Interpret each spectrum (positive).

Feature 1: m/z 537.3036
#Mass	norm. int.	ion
81.0706	0.166	C6H9+
93.0704	0.133	C7H9+
95.0497	0.079	C6H7O+
95.0861	0.107	C7H11+
107.0860	0.156	C8H11+
109.0654	0.078	C7H9O+
109.1015	0.139	C8H13+
119.0858	0.114	C9H11+
123.0802	0.123	C8H11O+
133.1012	0.083
139.0156	0.502
145.1014	0.091
161.0963	0.077
203.0303	0.092
335.2586	0.155	C21H35O3+
429.2610	0.078
519.2939	0.446	C27H44NaO8+ (loss of H2O)
537.3077	1.000	C27H46NaO9+ precursor
Best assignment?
C27H46NaO9+; most likely C27H46O9 as [M+Na]+. No structure assigned. RT = 9.7 min

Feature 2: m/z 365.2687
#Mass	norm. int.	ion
81.0705	0.412	C6H9+
93.0705	0.432	C7H9+
95.0861	0.579	C7H11+
97.1017	1.000	C7H13+
107.0859	0.469	C8H11+
109.1015	0.535	C8H13+
119.0858	0.515	C9H11+
121.1013	0.359
131.0857	0.516	C10H11+
133.1012	0.365
145.1013	0.465
157.1012	0.373
159.1169	0.435	C12H15+
161.1326	0.430	C12H17+
171.1167	0.380	C13H15+
173.1325	0.664	C13H17+
185.1325	0.408	C14H17+
329.2478	0.393	C22H33O2+ (loss of 2 H2O)
What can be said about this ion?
C22H37O4+; most likely C22H36O4 as [M+H]+. No structure assigned. RT = 9.9 min

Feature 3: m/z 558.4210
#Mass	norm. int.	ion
85.1018	0.210	C6H13+
87.0447	0.061	C4H7O2+
89.0603	1.000	C4H9O2+
93.0706	0.036
95.0496	0.032
95.0863	0.042
105.0703	0.027
117.0915	0.070	C6H13O2+
119.0860	0.031
127.1482	0.032	C9H19+
133.0861	0.575
145.1013	0.027
177.1123	0.200	C8H17O4+
215.2011	0.074	C13H27O2+
221.1384	0.036	C10H21O5+
259.2274	0.056	C15H31O3+
415.2542	0.048	C18H39O10+
541.3945	0.063
What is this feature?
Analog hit: Polidocanol | CCCCCCCCCCCCOCCOCCOCCOCCOCCOCCOCCOCCOCCO | [M+NH4]+ | delta -42.0470 | -C3H6. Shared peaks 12, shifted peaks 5. So [M+NH4]+ of C27H56O10. The formula is firmer than the structure. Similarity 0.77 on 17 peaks. RT = 10.0 min

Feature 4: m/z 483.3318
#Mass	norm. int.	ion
81.0706	0.485	C6H9+
83.0498	0.526	C5H7O+
93.0704	0.352	C7H9+
95.0497	0.288	C6H7O+
95.0861	0.551	C7H11+
105.0703	0.322	C8H9+
107.0861	0.487	C8H11+
109.1015	0.359	C8H13+
119.0859	0.356	C9H11+
121.1014	0.481
125.0600	1.000	C7H9O2+
133.1014	0.400
135.1170	0.420	C10H15+
143.0704	0.495	C7H11O3+
145.1014	0.396
147.1166	0.309	C11H15+
173.1327	0.278	C13H17+
465.3222	0.493	C27H45O6+ (loss of H2O)
What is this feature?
Ion formula C27H47O7+; adduct and structure open. RT = 10.2 min

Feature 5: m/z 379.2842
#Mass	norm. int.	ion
81.0705	0.605	C6H9+
93.0704	0.393	C7H9+
95.0860	0.795	C7H11+
97.1017	1.000	C7H13+
105.0703	0.450	C8H9+
107.0860	0.726	C8H11+
109.1017	0.702	C8H13+
119.0858	0.658	C9H11+
121.1016	0.591
131.0858	0.496	C10H11+
133.1013	0.707
145.1012	0.692
157.1016	0.371
159.1170	0.578	C12H15+
173.1326	0.349	C13H17+
187.1481	0.460	C14H19+
199.1488	0.466	C15H19+
379.2849	0.386	C23H39O4+ precursor
Which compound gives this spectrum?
C23H39O4+; most likely C23H38O4 as [M+H]+. No structure assigned. RT = 10.2 min.
Chance of each structure for C23H38O4 [M+H]+: Meteneprost, C=C1CC(O)C(C=CC(O)C(C)(C)CCCC)C1CC=CCCCC(=O)O (0.45); Trimoprostil, CCCCC(C)(C)C(O)C=CC1C(C)CC(=O)C1CC=CCCCC(=O)O (0.07); CC=C(C)C(O)C(C)C=C(C)C(O)C(C)C=C(C)C(O)C(C)C=C(C)C=O (0.04); none of these (0.44)

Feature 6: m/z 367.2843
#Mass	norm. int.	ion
81.0705	0.371	C6H9+
85.1018	1.000	C6H13+
95.0860	0.515	C7H11+
105.0703	0.369	C8H9+
107.0859	0.499	C8H11+
109.1016	0.661	C8H13+
119.0859	0.505	C9H11+
121.1016	0.357
133.1012	0.399
145.1013	0.417
159.1168	0.372	C12H15+
171.1169	0.300	C13H15+
173.1327	0.344	C13H17+
187.1483	0.325	C14H19+
215.1433	0.304
301.2521	0.380
313.2531	0.316	C22H33O+ (loss of 3 H2O)
331.2640	0.310	C22H35O2+ (loss of 2 H2O)
Annotation?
Ion formula C22H39O4+; adduct and structure open. RT = 10.2 min

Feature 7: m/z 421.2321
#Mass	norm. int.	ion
81.0704	0.041	C6H9+
93.0705	0.034	C7H9+
95.0860	0.060	C7H11+
105.0703	0.052	C8H9+
107.0859	0.072	C8H11+
109.0651	0.036	C7H9O+
109.1016	0.064	C8H13+
119.0860	0.051	C9H11+
121.1015	0.038
123.0809	0.033	C8H11O+
131.0855	0.033	C10H11+
133.1011	0.051
145.1014	0.045
146.9818	0.311	C2H5NaO4P+
203.0446	0.051	C6H13NaO4P+
221.0553	0.082	C6H15NaO5P+
321.1439	0.257	C12H27NaO6P+
421.2336	1.000	C18H39NaO7P+ precursor
What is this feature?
Tri(butoxyethyl)phosphate, CCCCOCCOP(=O)(OCCOCCCC)OCCOCCCC; C18H39O7P, [M+Na]+. No standard was run. RT = 10.4 min.
Chance of each structure for C18H39O7P [M+Na]+: Tri(butoxyethyl)phosphate, CCCCOCCOP(=O)(OCCOCCCC)OCCOCCCC (1.00); none of these (0.00)

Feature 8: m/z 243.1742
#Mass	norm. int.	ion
95.0861	0.057	C7H11+
109.0649	0.042	C7H9O+
109.1017	0.075	C8H13+
119.0859	0.057	C9H11+
133.1014	0.060
135.0806	0.057	C9H11O+
145.1013	0.101
157.1014	0.046
159.1171	0.053	C12H15+ (loss of C5H8O)
169.1009	0.048	C13H13+ (loss of C4H10O)
173.0957	0.088	C12H13O+ (loss of C5H10)
183.1172	0.061	C14H15+ (loss of C3H8O)
185.1324	0.046	C14H17+ (loss of C3H6O)
187.1118	0.041	C13H15O+ (loss of C4H8)
197.1322	0.044	C15H17+ (loss of C2H6O)
201.1270	0.049
225.1636	0.040	C17H21+ (loss of H2O)
243.1746	1.000	C17H23O+ precursor
What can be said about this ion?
Ion formula C17H23O+; adduct and structure open. RT = 10.4 min

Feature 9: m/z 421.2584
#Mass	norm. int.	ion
81.0705	0.493	C6H9+
93.0704	0.491	C7H9+
95.0860	0.905	C7H11+
105.0702	0.431	C8H9+
107.0860	0.493	C8H11+
109.0652	0.355	C7H9O+
109.1015	1.000	C8H13+
119.0858	0.392	C9H11+
123.0807	0.413
125.0600	0.346	C7H9O2+
133.1012	0.335
135.0805	0.379	C9H11O+
137.0962	0.403
149.0960	0.528	C10H13O+
151.0753	0.436	C9H11O2+
169.0862	0.959	C9H13O3+
177.0906	0.383
195.1019	0.396	C11H15O3+
Annotation?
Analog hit: 5-[2-(furan-3-yl)ethyl]-8-hydroxy-5,6,8a-trimethyl-3,4,4a,6,7,8-hexahydronaphthalene-1-carboxylic acid | CC1CC(O)C2(C)C(C(=O)O)=CCCC2C1(C)CCc1ccoc1 | [M+H]+ | delta +88.0524 | +C4H8O2. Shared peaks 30, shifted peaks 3. Likely C24H36O6, observed as [M+H]+. The scaffold is a hypothesis. RT = 10.5 min

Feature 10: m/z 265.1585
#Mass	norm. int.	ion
81.0705	0.127	C6H9+
93.0706	0.113	C7H9+
95.0859	0.173	C7H11+
105.0703	0.139	C8H9+
107.0859	0.161	C8H11+
109.1016	0.111	C8H13+
119.0855	0.123	C9H11+
121.1014	0.148
135.1168	0.098	C10H15+
145.1013	0.110
155.0862	0.086	C12H11+
195.1165	0.175	C15H15+ (loss of C4H6O)
205.1010	0.094	C16H13+ (loss of C3H8O)
219.1195	0.088
232.1246	0.154	C18H16+•
247.1491	0.235	C19H19+ (loss of H2O)
247.2056	0.100
265.1582	1.000	C19H21O+ precursor
What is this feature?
Ion formula C19H21O+; adduct and structure open. RT = 10.6 min

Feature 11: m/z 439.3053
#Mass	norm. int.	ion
81.0705	0.699	C6H9+
93.0705	0.443	C7H9+
95.0860	1.000	C7H11+
107.0860	0.712	C8H11+
109.1016	0.837	C8H13+
119.0857	0.420	C9H11+
121.1013	0.567
123.1169	0.367	C9H15+
133.1013	0.519
135.1170	0.375	C10H15+
137.0961	0.374	C9H13O+
137.1327	0.497
145.1013	0.354
147.1173	0.389	C11H15+
155.1431	0.472
159.1168	0.429	C12H15+
173.0965	0.412	C12H13O+
193.1230	0.458
Which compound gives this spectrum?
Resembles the [M+H]+ spectrum of Gymnemagenin (CC1(C)CC2C3=CCC4C5(C)CCC(O)C(C)(CO)C5CCC4(C)C3(C)CC(O)C2(CO)C(O)C1O, m/z 507.3680); the precursor differs by -C5H8. 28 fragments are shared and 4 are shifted. So [M+H]+ of C25H42O6. Treat the relationship as a lead only. RT = 10.7 min

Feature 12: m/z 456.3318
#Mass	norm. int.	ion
81.0705	0.123	C6H9+
85.0290	0.182	C4H5O2+
95.0861	0.140	C7H11+
107.0860	0.094	C8H11+
109.1016	0.223	C8H13+
137.0963	0.313	C9H13O+
137.1326	0.431	C10H17+
147.1169	0.091	C11H15+
151.1118	0.319	C10H15O+
155.1068	0.160	C9H15O2+
155.1431	1.000	C10H19O+
165.1275	0.215	C11H17O+
175.1118	0.103	C12H15O+
193.1224	0.693	C12H17O2+
211.1328	0.364	C12H19O3+
221.1172	0.264	C13H17O3+
267.1584	0.282
285.1695	0.221
Which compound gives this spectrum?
C25H46NO6+; most likely C25H42O6 as [M+NH4]+. No structure assigned. RT = 10.8 min

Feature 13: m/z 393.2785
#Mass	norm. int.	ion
81.0705	0.097	C6H9+
95.0861	0.077	C7H11+
105.0703	0.083	C8H9+
107.0860	0.103	C8H11+
109.1015	0.146	C8H13+
121.1012	0.114
133.1016	0.075
163.1485	0.083	C12H19+
171.0807	0.115	C12H11O+
173.0962	0.352	C12H13O+
197.1336	0.075	C15H17+
199.1120	0.271	C14H15O+
225.1279	0.096	C16H17O+
237.1279	0.164	C17H17O+
263.1443	0.080	C19H19O+
265.1590	0.224	C19H21O+
375.2690	0.328	C27H35O+ (loss of H2O)
393.2800	1.000	C27H37O2+ precursor
What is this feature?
Ion formula C27H37O2+; adduct and structure open. RT = 11.0 min

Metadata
Source given for the study: environmental samples
MS platform: Q Exactive
Preparation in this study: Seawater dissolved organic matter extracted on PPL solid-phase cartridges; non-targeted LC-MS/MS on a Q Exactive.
Extract: PPL solid-phase extraction
Material: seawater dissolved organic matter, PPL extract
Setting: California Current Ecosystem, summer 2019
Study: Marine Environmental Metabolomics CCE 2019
